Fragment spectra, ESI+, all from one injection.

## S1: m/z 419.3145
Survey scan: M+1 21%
71.0856 999 C5H11+
149.0233 932 C8H5O3+
57.0702 527 C4H9+
85.1011 478 C6H13+
-> Level 4: C26H42O4 | [M+H]+. RT 21.1 min.

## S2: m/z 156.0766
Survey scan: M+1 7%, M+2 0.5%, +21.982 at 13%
110.0712 999 C5H8N3+ histidine immonium
156.0767 203 C6H10N3O2+ precursor
95.0603 63 C5H7N2+
-> [M+H]+ of histidine (C6H9N3O2); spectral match. NC(Cc1cnc[nH]1)C(=O)O. Compound class: Organic acids and derivatives > Carboxylic acids and derivatives. RT 21.1 min.

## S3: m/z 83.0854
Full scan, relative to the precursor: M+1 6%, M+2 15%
55.0545 999 C4H7+
83.0855 93 C6H11+ precursor
53.0389 39
53.0025 31
-> Ion formula C6H11+; adduct and structure open. RT 21.1 min.

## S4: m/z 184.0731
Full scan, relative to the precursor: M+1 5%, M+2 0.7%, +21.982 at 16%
184.0733 999 C5H15NO4P+ precursor
86.0964 570 C5H12N+
124.9998 388 C2H6O4P+
60.0810 122 C3H10N+
98.9841 21
104.1070 20
-> Ion formula C5H15NO4P+; adduct and structure open. RT 21.1 min.

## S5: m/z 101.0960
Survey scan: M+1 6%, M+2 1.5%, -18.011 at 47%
57.0702 999 C4H9+
55.0545 263 C4H7+
53.0025 62
59.0494 43 C3H7O+
60.0446 34
-> C6H13O+; most likely C6H12O as [M+H]+. No structure assigned. Likely class: Organooxygen compounds. RT 21.2 min.
Possible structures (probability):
n-Butyl vinyl ether, C=COCCCC as [M+H]+: 0.16
2-Butoxyethanol, CCCCOCCO as [M+H-H2O]+: 0.04
1-ethenoxy-2-methylpropane, C=COCC(C)C as [M+H]+: 0.04
3-methylpentanal, CCC(C)CC=O as [M+H]+: 0.03
3,3-Dimethylbutyraldehyde, CC(C)(C)CC=O as [M+H]+: 0.03
not listed: 0.70

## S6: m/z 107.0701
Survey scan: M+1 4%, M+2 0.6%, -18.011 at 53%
89.0596 999 C4H9O2+
63.0443 55 C2H7O2+
103.8788 32
-> Ion formula C4H11O3+; adduct and structure open. RT 21.2 min.
Possible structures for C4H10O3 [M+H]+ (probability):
Diethylene glycol, OCCOCCO: 0.11
1,2,4-Butanetriol, OCCC(O)CO: 0.08
3-methoxypropane-1,2-diol, COCC(O)CO: 0.04
not listed: 0.77

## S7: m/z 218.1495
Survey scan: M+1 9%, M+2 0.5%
84.0807 999 C5H10N+
147.1128 833 C6H15N2O2+
130.0863 816 C6H12NO2+
129.1022 775 C6H13N2O+
218.1497 150 C9H20N3O3+ precursor
101.1073 81 C5H13N2+
201.1233 58 C9H17N2O3+
183.1127 50 C9H15N2O2+
-> Ion formula C9H20N3O3+; adduct and structure open. Likely class: Carboxylic acids and derivatives. RT 21.2 min.

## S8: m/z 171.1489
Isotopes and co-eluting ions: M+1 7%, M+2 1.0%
171.1492 999 C9H19N2O+ precursor
89.0709 876 C3H9N2O+
72.0444 608 C3H6NO+
83.0855 177 C6H11+
55.0546 56 C4H7+
125.0903 29
-> C9H19N2O+; most likely C9H18N2O as [M+H]+. No structure assigned. RT 21.2 min.
Possible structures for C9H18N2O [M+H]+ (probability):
3-Cyclohexyl-1,1-dimethylurea, CN(C)C(=O)NC1CCCCC1: 0.28
not listed: 0.72

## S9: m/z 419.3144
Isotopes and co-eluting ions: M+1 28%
71.0856 999 C5H11+
149.0233 930 C8H5O3+
57.0702 513 C4H9+
85.1011 501 C6H13+
-> Ion C26H43O4+; neutral C26H42O4, RDBE 6; structure open. RT 21.2 min.

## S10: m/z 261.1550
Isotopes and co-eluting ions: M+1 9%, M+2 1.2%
84.0808 999 C5H10N+
129.1022 210 C6H13N2O+
101.1074 87 C5H13N2+
130.0863 47 C6H12NO2+
147.1127 31
-> C10H21N4O4+; most likely C10H20N4O4 as [M+H]+. No structure assigned. Likely class: Carboxylic acids and derivatives. RT 21.2 min.

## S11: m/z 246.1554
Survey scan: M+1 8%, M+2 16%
175.1190 999 C6H15N4O2+
246.1558 667 C9H20N5O3+ precursor
158.0925 413 C6H12N3O2+
70.0652 354 C4H8N+
114.0663 288 C4H8N3O+
229.1293 220 C9H17N4O3+
116.0706 174 C5H10NO2+
60.0559 139
187.1078 138 C8H15N2O3+
115.0866 136 C5H11N2O+
72.0808 109 C4H10N+
112.0869 107 C5H10N3+
186.1239 98 C8H16N3O2+
84.0808 92 C5H10N+
211.1190 80 C9H15N4O2+
147.1129 75
130.0863 50
129.1022 48 C6H13N2O+
212.1031 48
157.1087 42 C6H13N4O+
130.0974 36 C5H12N3O+
113.0709 35 C5H9N2O+
-> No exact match. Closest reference: Valylarginine, CC(C)C(N)C(=O)NC(CCCN=C(N)N)C(=O)O ([M+H]+ 274.1874), shifted by -28.0313 (-C2H4). Ion C9H20N5O3+, neutral C9H19N5O3. The scaffold is a hypothesis. RT 21.2 min.

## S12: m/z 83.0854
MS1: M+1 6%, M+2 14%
55.0546 999 C4H7+
83.0855 90 C6H11+ precursor
-> Ion formula C6H11+; adduct and structure open. RT 21.2 min.

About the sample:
Species: Mus musculus
Acquired on: Thermo Exactive Plus Orbitrap
Time: 9 h
Genotype: wild type
Material: bone marrow-derived macrophages
Method: HILIC, positive mode
Treatment: cystine starvation plus LPS
This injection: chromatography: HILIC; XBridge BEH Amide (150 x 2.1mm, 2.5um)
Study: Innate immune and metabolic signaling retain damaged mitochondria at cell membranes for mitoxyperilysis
